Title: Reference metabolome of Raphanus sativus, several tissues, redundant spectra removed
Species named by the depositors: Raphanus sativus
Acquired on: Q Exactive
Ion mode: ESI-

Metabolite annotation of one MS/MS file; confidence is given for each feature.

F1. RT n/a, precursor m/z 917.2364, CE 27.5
133.0296/23(C8H5O2-) 161.0245/83(C9H5O3-) 227.0350/46(C13H7O4-) 255.0298/65 284.0327/61(C15H8O6-•) 285.0404/100(C15H9O6-) 301.0351/28 447.0934/71(C21H19O11-)
469.1352/94(C21H25O12-) 755.1841/48(C36H35O18-)
Result: Composition C42H45O23-; not identified further. Class: Flavonoids.

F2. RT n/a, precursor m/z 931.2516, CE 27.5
160.0171/23 175.0402/19(C10H7O3-) 227.0354/16(C13H7O4-) 255.0300/47 283.0250/49 284.0325/49(C15H8O6-•) 285.0405/100(C15H9O6-) 306.0768/35
785.1939/75(C37H37O19-) 786.1978/17
Result: Ion C43H47O23-, likely [M-H]- of C43H48O23; structure open. Class: Flavonoids.
Possible structures for C43H48O23 [M-H]- (probability): 7% COc1cc(C=CC(=O)OCC2OC(OC3C(Oc4c(-c5ccc(O)cc5)oc5cc(OC6OC(C)C(O)C(O)C6O)cc(O)c5c4=O)OC(CO)C(O)C3O)C(O)C(O)C2O)ccc1O (in silico) | 5% COc1cc(C=CC(=O)OC2C(OC3C(Oc4c(-c5ccc(O)cc5)oc5cc(OC6OC(C)C(O)C(O)C6O)cc(O)c5c4=O)OC(CO)C(O)C3O)OC(CO)C(O)C2O)ccc1O (in silico) | 88% not listed

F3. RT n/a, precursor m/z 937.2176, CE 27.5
133.0295/25(C8H5O2-) 161.0245/84(C9H5O3-) 227.0350/31(C13H7O4-) 255.0300/50 284.0330/46(C15H8O6-•) 285.0405/100(C15H9O6-) 431.0976/32(C15H24ClO12-) 469.1356/73(C21H25O12-)
755.1835/49 901.2402/29
Result: Ion C42H46ClO22-, likely [M+Cl]- of C42H46O22; structure open. Class: Flavonoids.
Possible structures for C42H46O22 [M+Cl]- (probability): 10% CC1OC(Oc2cc(O)c3c(=O)c(OC4OC(C)C(O)C(OC5OC(COC(=O)C=Cc6ccc(O)c(O)c6)C(O)C(O)C5O)C4O)c(-c4ccc(O)cc4)oc3c2)C(O)C(O)C1O | 6% CC1OC(Oc2cc(O)c3c(=O)c(OC4OC(COC(=O)C=Cc5ccc(O)c(O)c5)C(O)C(O)C4OC4OC(C)C(O)C(O)C4O)c(-c4ccc(O)cc4)oc3c2)C(O)C(O)C1O | 84% not listed

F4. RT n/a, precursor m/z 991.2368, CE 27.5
88.9881/29(C2HO4-) 161.0245/81(C9H5O3-) 227.0351/30(C13H7O4-) 255.0300/49 284.0326/46(C15H8O6-•) 285.0404/100(C15H9O6-) 431.0982/30(C21H19O10-) 469.1352/77(C21H25O12-)
755.1830/71(C36H35O18-) 901.2409/46(C42H45O22-)
Result: Composition C44H47O26-; not identified further.

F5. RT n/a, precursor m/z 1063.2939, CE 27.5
133.0296/33(C8H5O2-) 135.0453/19(C8H7O2-) 161.0245/100(C9H5O3-) 227.0350/33(C13H7O4-) 255.0299/43 284.0327/36(C15H8O6-•) 285.0404/58(C15H9O6-) 431.0982/23(C21H19O10-)
631.1879/94(C27H35O17-) 917.2357/39(C42H45O23-)
Result: Composition C48H55O27-; not identified further. Class: Flavonoids.

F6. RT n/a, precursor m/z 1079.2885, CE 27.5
133.0297/34(C8H5O2-) 161.0246/100(C9H5O3-) 227.0351/45(C13H7O4-) 255.0299/56 284.0328/45(C15H8O6-•) 285.0404/57(C15H9O6-) 447.0935/44(C21H19O11-) 631.1882/98(C27H35O17-)
917.2365/54(C42H45O23-) 1079.2880/25(C48H55O28- precursor)
Result: Composition C48H55O28-; not identified further. Class: Flavonoids.

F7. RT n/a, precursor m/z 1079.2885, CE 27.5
133.0297/34(C8H5O2-) 161.0246/100(C9H5O3-) 227.0351/45(C13H7O4-) 255.0299/56 284.0328/45(C15H8O6-•) 285.0404/57(C15H9O6-) 447.0935/44(C21H19O11-) 631.1882/98(C27H35O17-)
917.2365/54(C42H45O23-) 1079.2880/25(C48H55O28- precursor)
Result: Composition C48H55O28-; not identified further. Class: Flavonoids.
